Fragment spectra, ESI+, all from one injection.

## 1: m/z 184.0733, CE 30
60.081 = 12 C3H10N+ loss of C2H5O4P | 86.097 = 59 C5H12N+ loss of H3PO4 | 98.985 = 4 H4O4P+ loss of C5H11N | 121.101 = 4 | 125.000 = 42 C2H6O4P+ loss of C3H9N | 139.123 = 4 | 184.073 = 100 C5H15NO4P+ (precursor)
The ion is C5H15NO4P+. Possibly formed in the source.

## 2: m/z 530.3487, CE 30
57.071 = 4 C4H9+ | 69.070 = 4 C5H9+ | 85.065 = 11 C5H9O+ | 91.055 = 7 C7H7+ | 111.081 = 7 C7H11O+ | 127.075 = 6 C7H11O2+ | 133.101 = 100 C10H13+ | 149.096 = 25 C10H13O+ | 153.091 = 8 C9H13O2+ | 171.101 = 18 C9H15O3+ | 189.112 = 23 C9H17O4+ | 337.200 = 12 | 485.289 = 24 | 530.348 = 7 C31H48NO6+ (precursor)
C31H48NO6+; most likely C31H44O6 as [M+NH4]+. No structure assigned.

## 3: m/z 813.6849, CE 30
86.097 = 14 C5H12N+ | 125.000 = 7 C2H6O4P+ | 184.073 = 100 C5H15NO4P+ | 813.684 = 6 C47H94N2O6P+ (precursor)
Level 3: SM 42:2;O2 | C47H93N2O6P | [M+H]+. Sum composition; the individual chains are not resolved.

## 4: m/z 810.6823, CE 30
82.066 = 6 C5H8N+ | 252.268 = 8 | 264.268 = 100 | 282.279 = 9 | 612.607 = 7 | 630.618 = 22 | 792.671 = 22
Fragments are those of a hexosylceramide. Mass fits HexCer 18:1;O2/24:1, C48H91NO8, as [M+H]+. Double-bond positions are not determined.

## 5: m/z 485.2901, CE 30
91.055 = 19 C7H7+ | 105.070 = 4 C8H9+ | 133.101 = 100 C10H13+
Level 3: C29H40O6 | [M+H]+ | CCCc1ccc(C2OC(C(O)CO)C3OC(c4ccc(CCC)cc4)OC(CCC)C3O2)cc1 or isomer.

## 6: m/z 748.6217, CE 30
86.097 = 15 C5H12N+ | 125.000 = 7 C2H6O4P+ | 184.073 = 100 C5H15NO4P+ | 748.621 = 19 C42H87NO7P+ (precursor)
Level 3: PC O-34:0 | C42H86NO7P | [M+H]+.

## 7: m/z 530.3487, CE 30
85.065 = 12 C5H9O+ | 91.055 = 9 C7H7+ | 111.081 = 7 C7H11O+ | 127.076 = 6 C7H11O2+ | 133.101 = 100 C10H13+ | 149.096 = 19 C10H13O+ | 153.091 = 8 C9H13O2+ | 171.101 = 15 C9H15O3+ | 189.112 = 21 C9H17O4+ | 337.201 = 11 | 485.289 = 21 | 530.346 = 5 C31H48NO6+ (precursor)
C31H48NO6+; most likely C31H44O6 as [M+NH4]+. No structure assigned.

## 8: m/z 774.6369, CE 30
86.097 = 16 C5H12N+ | 125.000 = 9 C2H6O4P+ | 184.073 = 100 C5H15NO4P+ | 774.638 = 19 C44H89NO7P+ (precursor)
ether phosphatidylcholine; PC O-36:1; C44H88NO7P; [M+H]+.

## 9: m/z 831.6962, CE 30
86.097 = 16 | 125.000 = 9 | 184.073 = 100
No annotation.

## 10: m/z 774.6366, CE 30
86.097 = 15 C5H12N+ | 125.000 = 8 C2H6O4P+ | 184.073 = 100 C5H15NO4P+ | 774.637 = 18 C44H89NO7P+ (precursor)
[M+H]+ of PC O-36:1, C44H88NO7P (rule-based lipid annotation). Sum composition; the individual chains are not resolved.

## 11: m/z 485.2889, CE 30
91.055 = 17 C7H7+ | 105.070 = 4 C8H9+ | 133.101 = 100 C10H13+
[M+H]+ of C29H40O6; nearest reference CCCc1ccc(C2OC(C(O)CO)C3OC(c4ccc(CCC)cc4)OC(CCC)C3O2)cc1, or a close isomer.

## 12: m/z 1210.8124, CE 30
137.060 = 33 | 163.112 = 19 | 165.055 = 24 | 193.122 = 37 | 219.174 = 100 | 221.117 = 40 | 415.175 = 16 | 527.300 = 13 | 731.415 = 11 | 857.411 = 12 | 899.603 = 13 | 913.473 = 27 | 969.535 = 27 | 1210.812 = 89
Not annotated.

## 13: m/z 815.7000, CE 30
86.097 = 14 C5H12N+ | 125.000 = 8 C2H6O4P+ | 184.073 = 100 C5H15NO4P+ | 815.698 = 7 C47H96N2O6P+ (precursor)
Level 3: SM 42:1;O2 | C47H95N2O6P | [M+H]+.

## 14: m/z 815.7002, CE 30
86.097 = 14 C5H12N+ | 125.000 = 8 C2H6O4P+ | 184.073 = 100 C5H15NO4P+ | 815.700 = 7 C47H96N2O6P+ (precursor)
Lipid: SM 42:1;O2 (C47H95N2O6P, [M+H]+). Sum composition; the individual chains are not resolved.

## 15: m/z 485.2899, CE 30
91.055 = 19 C7H7+ | 105.070 = 5 C8H9+ | 133.101 = 100 C10H13+
The ion is C29H41O6+.

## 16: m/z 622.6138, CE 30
82.066 = 7 C5H8N+ | 88.076 = 7 C4H10NO+ | 252.268 = 10 | 264.268 = 100 | 282.279 = 9 | 311.294 = 21 | 338.341 = 22 | 586.591 = 6 | 604.602 = 38 | 622.613 = 44 C40H80NO3+ (precursor)
Lipid: Cer 18:1;O2/22:0 (C40H79NO3, [M+H]+).

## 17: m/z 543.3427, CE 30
59.061 = 100 C2H7N2+
The ion is C31H47N2O6+. This ion alone may not settle the call.

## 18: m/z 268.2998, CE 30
55.055 = 7 C4H7+ | 57.071 = 7 C4H9+ | 63.057 = 1 | 69.071 = 10 C5H9+ loss of C13H29N | 71.086 = 4 C5H11+ loss of C13H27N | 74.913 = 1 | 83.086 = 10 C6H11+ loss of C12H27N | 85.102 = 2 C6H13+ loss of C12H25N | 97.102 = 7 C7H13+ loss of C11H25N | 102.006 = 1 | 111.117 = 2 C8H15+ loss of C10H23N | 135.117 = 2 | 236.986 = 1 | 268.299 = 100 C18H38N+ (precursor)
The ion is C18H38N+. Possibly formed in the source.

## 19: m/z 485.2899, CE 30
91.055 = 18 C7H7+ | 105.070 = 4 C8H9+ | 133.101 = 100 C10H13+
Level 3: C29H40O6 | [M+H]+ | CCCc1ccc(C2OC(C(O)CO)C3OC(c4ccc(CCC)cc4)OC(CCC)C3O2)cc1 or isomer.

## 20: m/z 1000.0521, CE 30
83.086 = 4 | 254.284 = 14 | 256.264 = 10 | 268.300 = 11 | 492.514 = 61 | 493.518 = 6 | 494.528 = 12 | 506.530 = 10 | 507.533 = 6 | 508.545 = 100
Not annotated.

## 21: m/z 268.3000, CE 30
55.055 = 6 C4H7+ | 57.020 = 1 | 57.071 = 6 C4H9+ | 67.076 = 1 | 69.069 = 1 | 69.070 = 8 C5H9+ loss of C13H29N | 71.086 = 3 C5H11+ loss of C13H27N | 81.070 = 1 C6H9+ loss of C12H29N | 83.086 = 8 C6H11+ loss of C12H27N | 85.102 = 3 C6H13+ loss of C12H25N | 97.101 = 7 C7H13+ loss of C11H25N | 166.791 = 1 | 203.085 = 1 | 268.299 = 100 C18H38N+ (precursor)
The ion is C18H38N+. Possibly formed in the source.

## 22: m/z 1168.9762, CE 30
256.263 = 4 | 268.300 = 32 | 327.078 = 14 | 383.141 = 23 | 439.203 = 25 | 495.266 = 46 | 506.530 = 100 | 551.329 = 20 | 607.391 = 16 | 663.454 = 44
No annotation.

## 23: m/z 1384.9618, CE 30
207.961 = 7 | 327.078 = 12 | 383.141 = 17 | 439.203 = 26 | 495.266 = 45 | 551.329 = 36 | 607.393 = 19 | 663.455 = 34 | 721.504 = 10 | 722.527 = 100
Unknown.

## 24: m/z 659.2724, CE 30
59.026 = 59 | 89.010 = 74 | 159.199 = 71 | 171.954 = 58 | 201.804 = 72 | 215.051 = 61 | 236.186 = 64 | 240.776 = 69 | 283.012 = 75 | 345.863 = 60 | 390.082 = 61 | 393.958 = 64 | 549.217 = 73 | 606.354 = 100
Unassigned.

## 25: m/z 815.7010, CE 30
86.097 = 14 C5H12N+ | 125.000 = 8 C2H6O4P+ | 184.073 = 100 C5H15NO4P+ | 815.700 = 6 C47H96N2O6P+ (precursor)
[M+H]+ of SM 42:1;O2, C47H95N2O6P (rule-based lipid annotation).

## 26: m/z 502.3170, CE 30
69.034 = 5 | 81.070 = 7 | 85.065 = 13 C5H9O+ | 91.055 = 10 C7H7+ | 111.081 = 11 | 127.075 = 6 | 133.101 = 100 C10H13+ | 147.080 = 5 C10H11O+ | 149.096 = 35 C10H13O+ | 153.091 = 5 C9H13O2+ | 171.102 = 17 C9H15O3+ | 189.112 = 19 C9H17O4+ | 337.200 = 5 | 485.289 = 10
[M+NH4]+ of C29H40O6; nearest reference CCCc1ccc(C2OC(C(O)CO)C3OC(c4ccc(CCC)cc4)OC(CCC)C3O2)cc1, or a close isomer.

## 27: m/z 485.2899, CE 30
91.055 = 19 C7H7+ | 133.101 = 100 C10H13+
[M+H]+ of C29H40O6; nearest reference CCCc1ccc(C2OC(C(O)CO)C3OC(c4ccc(CCC)cc4)OC(CCC)C3O2)cc1, or a close isomer.

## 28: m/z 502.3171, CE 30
57.071 = 6 | 81.070 = 7 | 85.065 = 11 C5H9O+ | 91.055 = 11 C7H7+ | 111.081 = 8 | 127.075 = 6 | 133.101 = 100 C10H13+ | 149.096 = 27 C10H13O+ | 153.091 = 8 C9H13O2+ | 171.101 = 15 C9H15O3+ | 189.112 = 18 C9H17O4+ | 264.268 = 7 | 337.201 = 7 | 485.289 = 10
C29H40O6, [M+NH4]+: CCCc1ccc(C2OC(C(O)CO)C3OC(c4ccc(CCC)cc4)OC(CCC)C3O2)cc1 or an isomer (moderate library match).

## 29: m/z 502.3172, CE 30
81.070 = 8 | 85.065 = 8 C5H9O+ | 91.055 = 8 C7H7+ | 95.086 = 5 | 111.081 = 7 | 127.076 = 6 | 133.101 = 100 C10H13+ | 149.096 = 26 C10H13O+ | 153.091 = 7 C9H13O2+ | 171.101 = 14 C9H15O3+ | 189.112 = 19 C9H17O4+ | 264.269 = 8 | 337.200 = 8 | 485.289 = 8
C29H40O6, [M+NH4]+: CCCc1ccc(C2OC(C(O)CO)C3OC(c4ccc(CCC)cc4)OC(CCC)C3O2)cc1 or an isomer (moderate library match).

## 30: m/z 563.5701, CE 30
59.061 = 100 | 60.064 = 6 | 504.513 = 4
No confident match or formula.
